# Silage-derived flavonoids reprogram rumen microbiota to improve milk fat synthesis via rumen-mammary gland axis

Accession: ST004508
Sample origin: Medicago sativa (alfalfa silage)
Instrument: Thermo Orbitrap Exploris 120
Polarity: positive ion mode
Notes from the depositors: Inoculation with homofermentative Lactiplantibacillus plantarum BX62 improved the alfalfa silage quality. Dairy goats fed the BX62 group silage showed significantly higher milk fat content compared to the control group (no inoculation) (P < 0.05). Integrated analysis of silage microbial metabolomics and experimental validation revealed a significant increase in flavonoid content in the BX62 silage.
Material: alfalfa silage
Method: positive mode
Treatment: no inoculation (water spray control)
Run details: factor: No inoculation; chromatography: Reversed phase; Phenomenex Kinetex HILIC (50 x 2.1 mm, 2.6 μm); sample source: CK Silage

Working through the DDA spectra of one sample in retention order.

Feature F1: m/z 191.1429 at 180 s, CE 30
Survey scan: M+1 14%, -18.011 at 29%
107.0855 19 C8H11+
120.0807 18
121.0648 12 C8H9O+
121.1012 17 C9H13+
131.0856 18 C10H11+
133.1012 54 C10H13+
135.0805 11 C9H11O+
149.1324 13 C11H17+
173.1325 46 C13H17+
191.1431 100 C13H19O+ precursor
Interpretation: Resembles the [M+H-2H2O]+ spectrum of Dihydrojasmonic Acid (CCCCCC1C(=O)CCC1CC(=O)O, m/z 177.1274); the precursor differs by +CH2. (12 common, 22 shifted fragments) Ion formula C13H19O+. Probably one more CH2 (methylated form or homolog); the site is not known. The formula is firmer than the structure.

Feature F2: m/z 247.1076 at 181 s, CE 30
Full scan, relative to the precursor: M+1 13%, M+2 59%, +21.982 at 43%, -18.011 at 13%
130.0652 26 C9H8N+ indolylmethyl (quinolinium)
146.0600 12 C9H8NO+
159.0919 73 C10H11N2+ tryptophan immonium
160.0951 9
170.0600 9 C11H8NO+
187.0872 13 C11H11N2O+
188.0706 100 C11H10NO2+ from *C(Cc1c[nH]c2ccccc12)C(=O)O
201.1024 73 C12H13N2O+
205.0973 19 C11H13N2O2+
229.0973 9 C13H13N2O2+
Interpretation: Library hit: N-Acetyltryptophan; C13H14N2O3; [M+H]+; CC(=O)NC(Cc1c[nH]c2ccccc12)C(=O)O.

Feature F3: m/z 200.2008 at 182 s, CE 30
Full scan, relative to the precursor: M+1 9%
57.0699 3 C4H9+
70.0652 3 C4H8N+
71.0855 2 C5H11+
88.0757 10 C4H10NO+
102.0913 5 C5H12NO+
145.1013 2
158.9725 2
159.0916 4
159.1169 2
200.2009 100 C12H26NO+ precursor
Interpretation: Likely formula C12H25NO ([M+H]+, ion C12H26NO+). Confidence 0.92.
Chance of each structure for C12H25NO [M+H]+: 4-octylmorpholine, CCCCCCCCN1CCOCC1, p=30% | Dodecanamide, CCCCCCCCCCCC(N)=O, p=5% | 4-(5-methylheptyl)morpholine, CCC(C)CCCCN1CCOCC1, p=4% | other, p=61%

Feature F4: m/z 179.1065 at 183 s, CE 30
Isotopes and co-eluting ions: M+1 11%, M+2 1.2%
91.0542 3 C7H7+
93.0698 5 C7H9+
105.0698 5 C8H9+
107.0855 15 C8H11+
119.0491 3 C8H7O+
119.0854 4 C9H11+
133.1012 25 C10H13+
147.0442 5
161.0961 15 C11H13O+
179.1066 100 C11H15O2+ precursor
Interpretation: Composition C11H15O2+; not identified further. Confidence 1.00.

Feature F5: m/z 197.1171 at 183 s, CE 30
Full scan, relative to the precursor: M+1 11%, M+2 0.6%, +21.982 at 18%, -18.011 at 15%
93.0698 8 C7H9+
107.0855 29 C8H11+
133.1012 26 C10H13+
135.1168 46 C10H15+
136.1202 13
161.0961 22 C11H13O+
162.0995 7
179.1066 91 C11H15O2+
180.1101 28
197.1171 100 C11H17O3+ precursor
Interpretation: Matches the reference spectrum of Loliolide. Formula C11H16O3, ion [M+H]+, structure CC1(C)CC(O)CC2(C)OC(=O)C=C12.

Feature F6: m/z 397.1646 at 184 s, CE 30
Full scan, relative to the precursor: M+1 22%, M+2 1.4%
137.0596 63 C8H9O2+
151.0752 10 C9H11O2+
202.0600 23
213.0909 17 C14H13O2+
243.1016 25 C15H15O3+
273.1124 83 C16H17O4+
351.1222 17 C21H19O5+
354.1458 27 C21H22O5+•
379.1552 15 C23H23O5+
397.1630 100 C23H25O6+ precursor
Interpretation: Composition C23H25O6+; not identified further. Confidence 0.98.

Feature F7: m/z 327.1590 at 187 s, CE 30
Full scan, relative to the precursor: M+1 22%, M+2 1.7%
121.0649 7 C8H9O+
131.0492 14 C9H7O+
133.0648 46 C9H9O+
137.0598 100 C8H9O2+
145.0648 7 C10H9O+
151.0754 16 C9H11O2+
163.0754 92 C10H11O2+
263.1068 7 C18H15O2+
295.1331 22 C19H19O3+
327.1626 21 C20H23O4+ precursor
Interpretation: Composition C20H23O4+; not identified further. May be an in-source fragment. Confidence 1.00.

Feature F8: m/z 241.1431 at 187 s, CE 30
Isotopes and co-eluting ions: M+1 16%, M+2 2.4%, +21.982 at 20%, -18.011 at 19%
69.0335 13 C4H5O+
69.0699 12 C5H9+
93.0698 10 C7H9+
111.0804 14 C7H11O+
129.0547 14 C6H9O3+
129.0910 14 C7H13O2+
157.0860 18 C8H13O3+
177.1275 11 C12H17O+
195.1379 16 C12H19O2+
241.1425 100 C13H21O4+ precursor
Interpretation: Likely formula C13H20O4 ([M+H]+, ion C13H21O4+). Confidence 0.90.

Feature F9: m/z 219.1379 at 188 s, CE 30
131.0856 22 C10H11+
141.0701 11 C11H9+
157.0649 14 C11H9O+
159.0806 27 C11H11O+
159.1168 19 C12H15+
174.0676 32
189.0911 100 C12H13O2+
201.0913 39
201.1269 12 C14H17O+
219.1378 39 C14H19O2+ precursor
Interpretation: Composition C14H19O2+; not identified further. Confidence 0.93.

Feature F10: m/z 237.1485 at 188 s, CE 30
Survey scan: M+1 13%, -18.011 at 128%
81.0699 21 C6H9+
93.0698 20 C7H9+
107.0856 27 C8H11+
135.0805 27 C9H11O+
173.1326 21 C13H17+
177.1275 20
191.1429 25 C13H19O+
201.1275 31 C14H17O+
219.1383 69 C14H19O2+
237.1492 100 C14H21O3+ precursor
Interpretation: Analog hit: FA 18:2;O3 | [M+H-2H2O]+ | delta -56.0626 | -C4H8. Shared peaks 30, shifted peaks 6. That gives C14H21O3+. The scaffold is a hypothesis.

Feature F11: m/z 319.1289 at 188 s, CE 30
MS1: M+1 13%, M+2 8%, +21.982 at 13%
138.0912 6 C8H12NO+
182.0447 9 C8H8NO4+
229.1335 19 C14H17N2O+
255.1129 6 C15H15N2O2+
257.1285 32 C15H17N2O2+
273.1232 9 C15H17N2O3+
283.1074 10 C16H15N2O3+
284.0909 11 C16H14NO4+
301.1183 28 C16H17N2O4+
319.1281 100 C16H19N2O5+ precursor
Interpretation: Composition C16H19N2O5+; not identified further. Confidence 0.98.

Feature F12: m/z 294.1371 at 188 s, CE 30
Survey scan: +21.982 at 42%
55.0543 31 C4H7+
83.0856 77 C6H11+
122.0271 63 C3H8NO2S+
133.0648 34 C9H9O+
148.0427 45 C5H10NO2S+
159.0838 100 C8H15OS+
160.0605 86 C6H10NO4+
163.0754 67 C10H11O2+
194.0484 64 C6H12NO4S+
277.1413 67
Interpretation: Likely formula C12H23NO5S ([M+H]+, ion C12H24NO5S+). Likely class: Carboxylic acids and derivatives. Confidence 0.92.

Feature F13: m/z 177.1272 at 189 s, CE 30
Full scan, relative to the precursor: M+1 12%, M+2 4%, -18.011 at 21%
81.0699 15 C6H9+
93.0698 20 C7H9+
117.0699 11 C9H9+
131.0855 12 C10H11+
133.1012 25 C10H13+
135.1169 9 C10H15+
145.0284 15
149.1324 14 C11H17+
159.1168 38 C12H15+
177.1273 100 C12H17O+ precursor
Interpretation: Composition C12H17O+; not identified further. Confidence 1.00. May be an in-source fragment of F10.

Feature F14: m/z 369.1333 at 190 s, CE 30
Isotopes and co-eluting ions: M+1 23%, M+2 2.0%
153.0547 100 C8H9O3+
199.0755 33 C13H11O2+
216.0784 31 C13H12O3+•
251.1044 30
264.0791 26 C17H12O3+•
307.0967 93 C19H15O4+
308.1020 26
337.1084 48 C20H17O5+
339.1233 54 C20H19O5+
369.1353 72 C21H21O6+ precursor
Interpretation: Formula C21H20O6 ([M+H]+), rings plus double bonds: 12. No structure assigned.

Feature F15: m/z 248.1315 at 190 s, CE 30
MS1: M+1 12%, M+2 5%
57.0335 6 C3H5O+
67.0543 5 C5H7+
76.0215 4
109.1012 8 C8H13+
122.0271 66 C3H8NO2S+
127.1118 44 C8H15O+
159.0838 100 C8H15OS+
160.0871 4
248.1321 9 C11H22NO3S+ precursor
Interpretation: Likely formula C11H21NO3S ([M+H]+, ion C11H22NO3S+). Confidence 0.99.
Chance of each structure for C11H21NO3S [M+H]+: CCCCCC(=O)CCSCC(N)C(=O)O (in silico), p=10% | other, p=90%

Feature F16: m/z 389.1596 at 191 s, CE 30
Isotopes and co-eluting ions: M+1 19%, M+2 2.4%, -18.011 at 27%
55.0179 27 C3H3O+
137.0598 20 C8H9O2+
167.0703 27 C9H11O3+
175.0754 12 C11H11O2+
177.0547 46 C10H9O3+
181.0496 100 C9H9O4+
189.0911 17 C12H13O2+
209.0809 67 C11H13O4+
371.1496 18 C21H23O6+
389.1595 81 C21H25O7+ precursor
Interpretation: Composition C21H25O7+; not identified further. Likely class: Furanoid lignans. Confidence 1.00.

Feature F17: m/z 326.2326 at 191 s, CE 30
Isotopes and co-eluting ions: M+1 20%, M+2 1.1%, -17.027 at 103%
71.0492 6 C4H7O+
88.0757 100 C4H10NO+
184.1335 4 C10H18NO2+
202.1439 4
291.1956 6 C18H27O3+
326.2364 4 C18H32NO4+ precursor
Interpretation: Composition C18H32NO4+; not identified further. Confidence 0.99.

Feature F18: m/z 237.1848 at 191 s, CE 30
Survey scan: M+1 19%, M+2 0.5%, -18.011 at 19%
55.0543 38 C4H7+
71.0492 26 C4H7O+
83.0492 100 C5H7O+
109.1012 22 C8H13+
121.1012 30 C9H13+
133.1012 48 C10H13+
139.1118 36 C9H15O+
151.1118 50 C10H15O+
219.1746 28 C15H23O+
237.1852 65 C15H25O2+ precursor
Interpretation: Composition C15H25O2+; not identified further. Confidence 1.00.

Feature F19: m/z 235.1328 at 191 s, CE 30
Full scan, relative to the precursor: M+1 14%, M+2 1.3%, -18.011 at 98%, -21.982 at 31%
81.0699 36 C6H9+
93.0698 22 C7H9+
109.0648 43 C7H9O+
121.0648 99 C8H9O+
171.1169 27 C13H15+
175.1118 47 C12H15O+
189.1274 37 C13H17O+
199.1117 45 C14H15O+
217.1224 100 C14H17O2+
235.1331 64 C14H19O3+ precursor
Interpretation: Composition C14H19O3+; not identified further. Confidence 1.00.

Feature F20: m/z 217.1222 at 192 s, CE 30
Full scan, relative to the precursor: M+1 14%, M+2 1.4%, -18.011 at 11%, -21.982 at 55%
81.0699 28 C6H9+
109.0648 36 C7H9O+
121.0648 63 C8H9O+
127.0754 14 C7H11O2+
157.1011 17 C12H13+
171.1169 21 C13H15+
175.1118 14 C12H15O+
189.1274 14 C13H17O+
199.1118 42 C14H15O+
217.1225 100 C14H17O2+ precursor
Interpretation: Composition C14H17O2+; not identified further. Confidence 0.99.

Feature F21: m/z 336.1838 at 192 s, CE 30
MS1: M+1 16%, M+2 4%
81.0699 27 C6H9+
95.0855 40 C7H11+
119.0856 16 C9H11+
133.1012 18 C10H13+
137.1325 16 C10H17+
161.1326 96 C12H17+
179.1431 100 C12H19O+
197.1537 69 C12H21O2+
319.1573 31 C15H27O5S+
336.1812 37 C15H30NO5S+ precursor
Interpretation: Composition C15H30NO5S+; not identified further. Confidence 0.99.

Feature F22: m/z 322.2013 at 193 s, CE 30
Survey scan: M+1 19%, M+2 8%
132.0808 6 C9H10N+
134.0963 4 C9H12N+
177.0546 4 C10H9O3+
178.0863 5 C10H12NO2+
180.1018 5 C10H14NO2+
188.0709 5
220.1121 6 C16H14N+
276.1961 5 C17H26NO2+
304.1910 16 C18H26NO3+
322.2015 100 C18H28NO4+ precursor
Interpretation: Composition C18H28NO4+; not identified further. Confidence 0.98.

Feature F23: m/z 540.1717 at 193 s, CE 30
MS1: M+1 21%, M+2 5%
97.0283 100 C5H5O2+
105.0334 9 C7H5O+
137.0597 4
237.0760 6 C12H13O5+
351.1080 4
365.1570 9
540.1757 5 C24H30NO13+ precursor
Interpretation: Likely formula C24H26O13 ([M+NH4]+, ion C24H30NO13+). Confidence 0.93.
Chance of each structure for C24H26O13 [M+NH4]+: O=C(OCC1(O)COC(OC2C(Oc3ccc(O)c(C(=O)O)c3)OCC(O)C2O)C1O)c1ccccc1 (in silico), p=23% | other, p=77%

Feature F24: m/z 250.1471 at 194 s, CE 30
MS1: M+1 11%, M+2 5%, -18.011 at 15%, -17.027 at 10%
69.0699 56 C5H9+
87.0263 6 C4H7S+
88.0392 8 C3H6NO2+
111.1168 22 C8H15+
143.0888 6 C8H15S+
161.0994 100 C8H17OS+
215.1101 8 C11H19O2S+
232.1367 8 C11H22NO2S+
233.1204 27 C11H21O3S+
250.1480 8 C11H24NO3S+ precursor
Interpretation: Composition C11H24NO3S+; not identified further. Confidence 0.99.

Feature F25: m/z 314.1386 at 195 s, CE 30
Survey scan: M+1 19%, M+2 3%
121.0649 26 C8H9O+ from *CCc1ccc(O)cc1
145.0285 15 C9H5O2+
177.0547 100 C10H9O3+
178.0582 6
300.0630 4
314.1383 35 C18H20NO4+ precursor
Interpretation: feruloyltyramine, C18H19NO4, [M+H]+, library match (level 2). SMILES COc1cc(C=CC(O)=NCCc2ccc(O)cc2)ccc1O

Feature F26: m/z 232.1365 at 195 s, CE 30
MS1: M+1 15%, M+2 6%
55.0543 9 C4H7+
57.0699 8 C4H9+
62.9899 13 CH3OS+
69.0699 100 C5H9+
87.0262 12 C4H7S+
88.0393 33 C3H6NO2+
111.1168 20 C8H15+
143.0888 9 C8H15S+
161.0994 84 C8H17OS+
232.1366 34 C11H22NO2S+ precursor
Interpretation: Composition C11H22NO2S+; not identified further. Confidence 0.93.
Chance of each structure: CCCCCCC(O)CSCC(N)C(=O)O as [M+H-H2O]+ (in silico), p=7% | 2-heptyl-1,3-thiazolidine-4-carboxylic acid, CCCCCCCC1NC(C(=O)O)CS1 as [M+H]+, p=6% | other, p=87%

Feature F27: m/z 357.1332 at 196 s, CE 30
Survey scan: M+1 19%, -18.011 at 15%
137.0597 59 C8H9O2+
165.0547 34 C9H9O3+
261.0909 25 C18H13O2+
289.0860 46 C19H13O3+
307.0966 100 C19H15O4+
309.1127 23 C19H17O4+
321.1122 69 C20H17O4+
327.1232 30 C19H19O5+
339.1243 53 C20H19O5+
357.1363 27 C20H21O6+ precursor
Interpretation: Formula only (level 4): ion C20H21O6+; adduct uncertain.

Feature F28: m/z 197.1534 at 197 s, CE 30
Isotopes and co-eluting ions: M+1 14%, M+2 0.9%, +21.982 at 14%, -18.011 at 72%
81.0698 53 C6H9+
85.0647 24 C5H9O+
95.0855 83 C7H11+
97.0648 40 C6H9O+
119.0855 31 C9H11+
133.1012 30 C10H13+
137.1325 24 C10H17+
161.1325 100 C12H17+
179.1430 67 C12H19O+
197.1535 60 C12H21O2+ precursor
Interpretation: Level 3: related to the [M+H-H2O]+ ion of 12-Hydroxy lauric acid, O=C(O)CCCCCCCCCCCO, with -H2 (-2.0157 Da). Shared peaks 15, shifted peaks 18. Ion formula C12H21O2+. The link is tentative.

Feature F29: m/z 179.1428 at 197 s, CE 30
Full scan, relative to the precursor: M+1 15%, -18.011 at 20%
81.0698 25 C6H9+
93.0698 8 C7H9+
95.0854 23 C7H11+
97.0648 9 C6H9O+
105.0698 9 C8H9+
119.0855 17 C9H11+
133.1012 14 C10H13+
135.1168 15 C10H15+
161.1324 56 C12H17+
179.1429 100 C12H19O+ precursor
Interpretation: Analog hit: 10-Hydroxydecanoic acid | O=C(O)CCCCCCCCCO | [M+H-2H2O]+ | delta +26.0157 | +C2H2. 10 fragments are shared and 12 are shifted. Ion formula C12H19O+. Most simply C2H2 more (two carbons and a double bond), position undetermined. The link is tentative. May be an in-source fragment of F28.

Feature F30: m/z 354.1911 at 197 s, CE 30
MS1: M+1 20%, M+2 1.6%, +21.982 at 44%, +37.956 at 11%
86.0964 74 C5H12N+
135.0805 17 C9H11O+
151.0754 20 C9H11O2+
163.0754 26 C10H11O2+
175.0755 15 C11H11O2+
205.0859 100 C12H13O3+
290.1752 72 C17H24NO3+
308.1859 49 C17H26NO4+
323.0963 15
336.1808 14 C18H26NO5+
Interpretation: Likely formula C18H27NO6 ([M+H]+, ion C18H28NO6+). Likely class: Carboxylic acids and derivatives. Confidence 0.93.
Chance of each structure for C18H27NO6 [M+H]+: CCC(C)C(NC(=O)CC1CCC(=O)C1CC=CCC(=O)O)C(=O)O, p=47% | other, p=53%

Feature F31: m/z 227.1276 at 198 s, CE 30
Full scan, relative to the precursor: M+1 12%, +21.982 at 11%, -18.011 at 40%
85.0648 37 C5H9O+
97.0648 30 C6H9O+
107.0855 38 C8H11+
121.1013 25 C9H13+
163.1118 61 C11H15O+
169.0860 100 C9H13O3+
181.1224 30 C11H17O2+
191.1067 37 C12H15O2+
209.1165 28 C12H17O3+
227.1282 24 C12H19O4+ precursor
Interpretation: Likely formula C12H18O4 ([M+H]+, ion C12H19O4+). Confidence 0.90.

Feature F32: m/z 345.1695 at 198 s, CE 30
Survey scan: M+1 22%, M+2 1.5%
151.0754 76 C9H11O2+
163.0754 25 C10H11O2+
165.0910 100 C10H13O2+
189.0910 52 C12H13O2+
241.1222 19 C16H17O2+
267.1383 19 C18H19O2+
269.1175 22 C17H17O3+
299.1279 31 C18H19O4+
301.1435 51 C18H21O4+
345.1687 34 C20H25O5+ precursor
Interpretation: Composition C20H25O5+; not identified further. Confidence 0.99.

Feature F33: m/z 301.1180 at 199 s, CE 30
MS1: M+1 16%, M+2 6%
130.0651 5 C9H8N+
227.1180 9 C14H15N2O+
240.0886 4
241.0967 10 C14H13N2O2+
255.1128 100 C15H15N2O2+
256.1172 7
283.1074 22 C16H15N2O3+
301.1172 23 C16H17N2O4+ precursor
Interpretation: Likely formula C16H16N2O4 ([M+H]+, ion C16H17N2O4+). Confidence 0.84.
Chance of each structure for C16H16N2O4 [M+H]+: C=CC1=C(C)C(=CC2=C(C)C(=CCC(=O)O)C(=O)N2)NC1=O (in silico), p=5% | C=CC1=C(C)C(=O)NC1=CC1=C(C)C(=CCC(=O)O)C(=O)N1 (in silico), p=5% | other, p=90%

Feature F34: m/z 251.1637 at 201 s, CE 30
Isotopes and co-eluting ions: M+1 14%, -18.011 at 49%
81.0335 20 C5H5O+
81.0699 13 C6H9+
95.0490 12 C6H7O+
119.0856 8 C9H11+
121.0648 10
131.0855 13 C10H11+
187.1479 11 C14H19+
215.1431 8 C15H19O+
233.1537 29 C15H21O2+
251.1627 100 C15H23O3+ precursor
Interpretation: Level 3: C15H22O3 | [M+H]+ | C=C(C(=O)O)C1CCC2(C)CCCC(=C)C2C1O or isomer

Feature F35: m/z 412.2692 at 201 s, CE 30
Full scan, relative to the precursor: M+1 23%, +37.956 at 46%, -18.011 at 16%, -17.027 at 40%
86.0600 10 C4H8NO+
87.0441 9 C4H7O2+
88.0757 8 C4H10NO+
137.0961 8 C9H13O+
156.1019 48 C8H14NO2+
174.1125 100 C8H16NO3+
175.1158 5
222.1489 4 C13H20NO2+
258.1701 48 C13H24NO4+
412.2740 26 C22H38NO6+ precursor
Interpretation: Level 4: C22H37NO6 | [M+H]+.

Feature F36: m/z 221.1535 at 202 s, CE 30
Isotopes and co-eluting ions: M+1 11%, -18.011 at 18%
67.0542 21 C5H7+
79.0542 28 C6H7+
93.0698 83 C7H9+
107.0854 26 C8H11+
119.0855 28 C9H11+
121.1012 19 C9H13+
161.1324 37 C12H17+
185.1327 21 C14H17+
203.1439 26 C14H19O+
221.1532 100 C14H21O2+ precursor
Interpretation: Composition C14H21O2+; not identified further. Confidence 1.00.

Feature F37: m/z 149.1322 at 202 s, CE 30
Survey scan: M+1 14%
55.0543 3 C4H7+
69.0699 9 C5H9+
79.0542 4 C6H7+
81.0698 9 C6H9+
93.0698 36 C7H9+
105.0699 2 C8H9+
107.0854 58 C8H11+
108.0883 2
121.1011 36 C9H13+
149.1324 100 C11H17+ precursor
Interpretation: Composition C11H17+; not identified further. Confidence 1.00.

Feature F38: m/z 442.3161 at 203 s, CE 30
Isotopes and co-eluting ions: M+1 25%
69.0699 3
86.0963 100 C5H12N+
130.0863 4
132.1018 54 C6H14NO2+
133.1013 3
275.2004 11
424.3068 8 C24H42NO5+
Interpretation: Likely formula C24H43NO6 ([M+H]+, ion C24H44NO6+). Confidence 0.95.
